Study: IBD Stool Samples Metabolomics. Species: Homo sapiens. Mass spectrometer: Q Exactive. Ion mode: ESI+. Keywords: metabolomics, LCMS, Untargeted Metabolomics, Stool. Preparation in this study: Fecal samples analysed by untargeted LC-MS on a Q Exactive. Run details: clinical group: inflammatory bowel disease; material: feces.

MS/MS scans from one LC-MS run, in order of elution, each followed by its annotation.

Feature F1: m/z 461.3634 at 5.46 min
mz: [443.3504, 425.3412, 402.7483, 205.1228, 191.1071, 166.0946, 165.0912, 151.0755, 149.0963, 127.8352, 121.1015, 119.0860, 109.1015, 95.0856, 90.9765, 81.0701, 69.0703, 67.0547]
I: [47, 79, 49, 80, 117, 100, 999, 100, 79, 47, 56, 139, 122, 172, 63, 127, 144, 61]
ion: [null, "C29H45O2+", null, "C13H17O2+", "C12H15O2+", null, "C10H13O2+", "C9H11O2+", "C10H13O+", null, "C9H13+", "C9H11+", "C8H13+", "C7H11+", null, "C6H9+", "C5H9+", "C5H7+"]
What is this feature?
The ion is C29H49O4+. Class: Prenol lipids.

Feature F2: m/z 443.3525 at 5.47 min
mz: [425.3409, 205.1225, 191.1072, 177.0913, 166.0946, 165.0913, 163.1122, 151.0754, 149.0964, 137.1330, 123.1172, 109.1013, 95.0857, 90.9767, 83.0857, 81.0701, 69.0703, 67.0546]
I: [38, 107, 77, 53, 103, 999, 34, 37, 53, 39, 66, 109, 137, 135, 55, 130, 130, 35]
ion: [null, "C13H17O2+", "C12H15O2+", "C11H13O2+", null, "C10H13O2+", null, null, "C10H13O+", null, "C9H15+", "C8H13+", "C7H11+", null, "C6H11+", "C6H9+", "C5H9+", null]
Annotation?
The ion is C29H47O3+. Class: Prenol lipids.

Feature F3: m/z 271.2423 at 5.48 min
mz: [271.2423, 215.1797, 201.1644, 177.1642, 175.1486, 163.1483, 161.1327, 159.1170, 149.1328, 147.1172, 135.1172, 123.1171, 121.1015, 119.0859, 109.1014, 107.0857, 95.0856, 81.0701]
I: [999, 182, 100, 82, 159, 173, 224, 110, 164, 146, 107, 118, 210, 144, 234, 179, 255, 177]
ion: ["C20H31+ precursor", "C16H23+", "C15H21+", "C13H21+", "C13H19+", "C12H19+", "C12H17+", "C12H15+", "C11H17+", "C11H15+", "C10H15+", "C9H15+", "C9H13+", "C9H11+", "C8H13+", "C8H11+", "C7H11+", "C6H9+"]
What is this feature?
The ion is C20H31+.

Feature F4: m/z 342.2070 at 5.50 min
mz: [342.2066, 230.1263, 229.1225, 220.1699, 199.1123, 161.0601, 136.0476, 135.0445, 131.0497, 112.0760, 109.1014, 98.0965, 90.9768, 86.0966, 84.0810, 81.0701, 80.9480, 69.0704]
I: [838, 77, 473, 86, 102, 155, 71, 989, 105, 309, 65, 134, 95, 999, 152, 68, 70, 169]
ion: ["C21H28NO3+ precursor", null, "C15H17O2+", "C14H22NO+", "C14H15O+", "C10H9O2+", null, "C8H7O2+", "C9H7O+", "C6H10NO+", null, "C6H12N+", null, "C5H12N+", "C5H10N+", "C6H9+", null, "C5H9+"]
Annotation?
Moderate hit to Pipernonaline, O1COc2cc(C=CCCCCC=CC(=O)N3CCCCC3)ccc21; C21H27NO3 as [M+H]+. The formula is firmer than the structure. Class: Benzodioxoles.

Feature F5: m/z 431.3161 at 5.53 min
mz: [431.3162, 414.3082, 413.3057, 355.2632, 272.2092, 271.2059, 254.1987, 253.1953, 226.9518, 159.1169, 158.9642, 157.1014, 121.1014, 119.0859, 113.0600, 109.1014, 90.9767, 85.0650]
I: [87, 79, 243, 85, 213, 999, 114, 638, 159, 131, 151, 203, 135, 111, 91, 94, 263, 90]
ion: ["C27H43O4+ precursor", null, null, null, null, "C19H27O+", null, "C19H25+", null, "C12H15+", null, "C12H13+", "C9H13+", "C9H11+", null, "C8H13+", null, null]
Identity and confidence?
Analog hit: diosgenin | CC1CCC2(OC1)OC1CC3C4CC=C5CC(O)CCC5(C)C4CCC3(C)C1C2C | [M+H]+ | delta +15.9949 | +O. Formula C27H42O4, [M+H]+. The formula is firmer than the structure.
